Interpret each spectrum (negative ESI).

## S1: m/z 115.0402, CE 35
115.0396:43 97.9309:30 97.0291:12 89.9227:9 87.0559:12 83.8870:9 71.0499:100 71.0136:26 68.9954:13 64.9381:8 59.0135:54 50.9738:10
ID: Ion formula C5H7O3-; adduct and structure open. (p = 1.00). It comes off at 6.8 min.
Fragment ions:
  59.0135 C2H3O2- (C3H4O lost)
  71.0136 C3H3O2- (C2H4O lost)
  71.0499 C4H7O- (CO2 lost)
  97.0291 C5H5O2- (H2O lost)
  115.0396 precursor

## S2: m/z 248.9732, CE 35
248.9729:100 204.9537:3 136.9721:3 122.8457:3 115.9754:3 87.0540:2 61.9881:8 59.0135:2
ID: No confident match or formula. It comes off at 6.8 min.

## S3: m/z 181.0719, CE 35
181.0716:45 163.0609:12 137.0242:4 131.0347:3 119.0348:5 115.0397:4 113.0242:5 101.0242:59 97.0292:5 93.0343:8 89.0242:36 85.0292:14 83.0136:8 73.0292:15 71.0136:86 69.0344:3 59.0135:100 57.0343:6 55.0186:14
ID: C6H14O6, [M-H]-: Mannitol or an isomer (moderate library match). OCC(O)C(O)C(O)C(O)CO. Class: Organooxygen compounds. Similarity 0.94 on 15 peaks. It comes off at 6.8 min.
Fragment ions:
  55.0186 C3H3O- (C3H10O5 lost)
  57.0343 C3H5O- (C3H8O5 lost)
  59.0135 C2H3O2- (C4H10O4 lost)
  71.0136 C3H3O2- (C3H10O4 lost)
  73.0292 C3H5O2- (C3H8O4 lost)
  83.0136 C4H3O2- (C2H10O4 lost)
  85.0292 C4H5O2- (C2H8O4 lost)
  89.0242 C3H5O3- (C3H8O3 lost)
  97.0292 C5H5O2- (CH8O4 lost)
  101.0242 C4H5O3- (C2H8O3 lost)
  113.0242 C5H5O3- (CH8O3 lost)
  115.0397 C5H7O3- (CH6O3 lost)
  119.0348 C4H7O4- (C2H6O2 lost)
  131.0347 C5H7O4- (CH6O2 lost)
  163.0609 C6H11O5- (H2O lost)
  181.0716 precursor

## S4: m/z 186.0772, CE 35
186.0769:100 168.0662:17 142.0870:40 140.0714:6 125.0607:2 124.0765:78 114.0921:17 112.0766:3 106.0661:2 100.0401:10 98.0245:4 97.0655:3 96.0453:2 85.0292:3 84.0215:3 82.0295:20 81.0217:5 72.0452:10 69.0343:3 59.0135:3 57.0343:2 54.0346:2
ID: Ion formula C8H12NO4-; adduct and structure open. (p = 1.00). It comes off at 6.8 min.
Fragment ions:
  59.0135 C2H3O2- (C6H9NO2 lost)
  72.0452 C3H6NO- (C5H6O3 lost)
  82.0295 C4H4NO- (C4H8O3 lost)
  85.0292 C4H5O2- (C4H7NO2 lost)
  98.0245 C4H4NO2- (C4H8O2 lost)
  100.0401 C4H6NO2- (C4H6O2 lost)
  114.0921 C6H12NO- (C2O3 lost)
  124.0765 C7H10NO- (CH2O3 lost)
  140.0714 C7H10NO2- (CH2O2 lost)
  142.0870 C7H12NO2- (CO2 lost)
  168.0662 C8H10NO3- (H2O lost)
  186.0769 precursor

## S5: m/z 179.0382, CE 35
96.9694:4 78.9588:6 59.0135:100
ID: Tentative composition C6H11O4S-. (p = 0.54). It comes off at 6.8 min.
Fragment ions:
  59.0135 C2H3O2- (C4H8O2S lost)

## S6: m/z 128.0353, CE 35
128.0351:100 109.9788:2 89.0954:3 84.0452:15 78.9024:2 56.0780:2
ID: Ion formula C5H6NO3-; adduct and structure open. (p = 0.98). It comes off at 6.8 min.
Fragment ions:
  84.0452 C4H6NO- (CO2 lost)
  128.0351 precursor

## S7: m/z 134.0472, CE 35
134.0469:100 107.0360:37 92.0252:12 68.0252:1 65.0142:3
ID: Adenine, C5H5N5, [M-H]-, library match (level 2). SMILES Nc1ncnc2[nH]cnc12. Belongs to Organoheterocyclic compounds > Imidazopyrimidines. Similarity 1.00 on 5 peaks. It comes off at 6.8 min.
Fragment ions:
  65.0142 C3HN2- (C2H3N3 lost)
  92.0252 C4H2N3- (CH2N2 lost)
  107.0360 C4H3N4- (HCN lost)
  134.0469 precursor

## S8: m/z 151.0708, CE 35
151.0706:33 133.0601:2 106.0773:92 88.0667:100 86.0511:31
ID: No confident match or formula. It comes off at 6.9 min.

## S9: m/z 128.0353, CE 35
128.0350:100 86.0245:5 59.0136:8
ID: Ion formula C5H6NO3-; adduct and structure open. (p = 0.99). It comes off at 6.9 min.
Fragment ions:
  59.0136 C2H3O2- (C3H3NO lost)
  86.0245 C3H4NO2- (C2H2O lost)
  128.0350 precursor

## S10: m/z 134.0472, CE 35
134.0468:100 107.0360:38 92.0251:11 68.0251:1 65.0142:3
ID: [M-H]- of C5H5N5: Adenine, Nc1nc[nH]c2ncnc1-2. (p = 0.95). It comes off at 6.9 min.
Fragment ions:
  65.0142 C3HN2- (C2H3N3 lost)
  92.0251 C4H2N3- (CH2N2 lost)
  107.0360 C4H3N4- (HCN lost)
  134.0468 precursor
Chance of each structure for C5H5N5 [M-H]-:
  Adenine, Nc1nc[nH]c2ncnc1-2, p=0.95
  not listed, p=0.05

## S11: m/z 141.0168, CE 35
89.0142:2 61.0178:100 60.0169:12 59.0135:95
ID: Unassigned. It comes off at 7.0 min.

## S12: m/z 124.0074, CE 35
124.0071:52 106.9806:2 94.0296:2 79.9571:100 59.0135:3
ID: [M-H]- of C2H7NO3S: Taurine, NCCS(=O)(=O)O. Class: Organic sulfonic acids and derivatives. (p = 0.97). It comes off at 7.0 min.
Chance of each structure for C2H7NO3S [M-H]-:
  Taurine, NCCS(=O)(=O)O, p=0.97
  not listed, p=0.03

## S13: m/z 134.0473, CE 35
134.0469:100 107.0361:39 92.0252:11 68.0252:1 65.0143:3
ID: [M-H]- of C5H5N5: Adenine, Nc1nc[nH]c2ncnc1-2. (p = 0.95). It comes off at 7.0 min.
Fragment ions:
  65.0143 C3HN2- (C2H3N3 lost)
  92.0252 C4H2N3- (CH2N2 lost)
  107.0361 C4H3N4- (HCN lost)
  134.0469 precursor
Chance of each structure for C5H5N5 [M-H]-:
  Adenine, Nc1nc[nH]c2ncnc1-2, p=0.95
  not listed, p=0.05

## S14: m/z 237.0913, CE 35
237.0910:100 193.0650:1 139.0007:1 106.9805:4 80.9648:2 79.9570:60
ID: Putatively 4-(2-Hydroxyethyl)-1-piperazineethanesulfonic acid (C8H18N2O4S, [M-H]-): O=S(=O)(O)CCN1CCN(CCO)CC1. Class: Diazinanes. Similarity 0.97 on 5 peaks. It comes off at 7.1 min.
Fragment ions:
  80.9648 HO3S- (C8H16N2O lost)
  106.9805 C2H3O3S- (C6H14N2O lost)
  193.0650 C6H13N2O3S- (C2H4O lost)
  237.0910 precursor

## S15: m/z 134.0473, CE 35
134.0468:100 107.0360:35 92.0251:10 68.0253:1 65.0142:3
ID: [M-H]- of C5H5N5: Adenine, Nc1nc[nH]c2ncnc1-2. (p = 0.95). It comes off at 7.1 min.
Fragment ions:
  65.0142 C3HN2- (C2H3N3 lost)
  92.0251 C4H2N3- (CH2N2 lost)
  107.0360 C4H3N4- (HCN lost)
  134.0468 precursor
Chance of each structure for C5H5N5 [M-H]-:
  Adenine, Nc1nc[nH]c2ncnc1-2, p=0.95
  not listed, p=0.05

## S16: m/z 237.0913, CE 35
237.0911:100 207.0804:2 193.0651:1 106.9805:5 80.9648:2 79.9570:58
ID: Level 2: 4-(2-Hydroxyethyl)-1-piperazineethanesulfonic acid | C8H18N2O4S | [M-H]- | O=S(=O)(O)CCN1CCN(CCO)CC1. Belongs to Organoheterocyclic compounds > Diazinanes. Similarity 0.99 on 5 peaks. It comes off at 7.2 min.
Fragment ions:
  80.9648 HO3S- (C8H16N2O lost)
  106.9805 C2H3O3S- (C6H14N2O lost)
  193.0651 C6H13N2O3S- (C2H4O lost)
  207.0804 C7H15N2O3S- (CH2O lost)
  237.0911 precursor

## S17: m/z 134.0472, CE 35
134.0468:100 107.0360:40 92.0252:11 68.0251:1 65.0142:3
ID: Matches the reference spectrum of Adenine. Formula C5H5N5, ion [M-H]-, structure Nc1ncnc2[nH]cnc12. A positional isomer or stereoisomer could give the same spectrum. (Organoheterocyclic compounds > Imidazopyrimidines). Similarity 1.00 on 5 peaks. It comes off at 7.2 min.
Fragment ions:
  65.0142 C3HN2- (C2H3N3 lost)
  92.0252 C4H2N3- (CH2N2 lost)
  107.0360 C4H3N4- (HCN lost)
  134.0468 precursor

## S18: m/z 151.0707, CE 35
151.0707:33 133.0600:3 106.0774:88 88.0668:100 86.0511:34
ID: Unassigned. It comes off at 7.2 min.

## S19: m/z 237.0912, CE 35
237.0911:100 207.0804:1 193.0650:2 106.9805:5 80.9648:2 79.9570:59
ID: Level 2: 4-(2-Hydroxyethyl)-1-piperazineethanesulfonic acid | C8H18N2O4S | [M-H]- | O=S(=O)(O)CCN1CCN(CCO)CC1. Class: Organoheterocyclic compounds > Diazinanes. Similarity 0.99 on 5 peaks. It comes off at 7.3 min.
Fragment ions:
  80.9648 HO3S- (C8H16N2O lost)
  106.9805 C2H3O3S- (C6H14N2O lost)
  193.0650 C6H13N2O3S- (C2H4O lost)
  207.0804 C7H15N2O3S- (CH2O lost)
  237.0911 precursor

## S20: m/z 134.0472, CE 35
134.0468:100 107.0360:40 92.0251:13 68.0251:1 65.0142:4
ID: [M-H]- of C5H5N5: Adenine, Nc1nc[nH]c2ncnc1-2. (p = 0.95). It comes off at 7.3 min.
Fragment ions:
  65.0142 C3HN2- (C2H3N3 lost)
  92.0251 C4H2N3- (CH2N2 lost)
  107.0360 C4H3N4- (HCN lost)
  134.0468 precursor
Chance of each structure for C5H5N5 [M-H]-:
  Adenine, Nc1nc[nH]c2ncnc1-2, p=0.95
  not listed, p=0.05

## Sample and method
Species: Homo sapiens
Mass spectrometer: Thermo Orbitrap Fusion Lumos Tribrid
Clinical group: leukemia
Method: HILIC negative mode
Material: pre-infusion CD19 CAR-T cells
Sample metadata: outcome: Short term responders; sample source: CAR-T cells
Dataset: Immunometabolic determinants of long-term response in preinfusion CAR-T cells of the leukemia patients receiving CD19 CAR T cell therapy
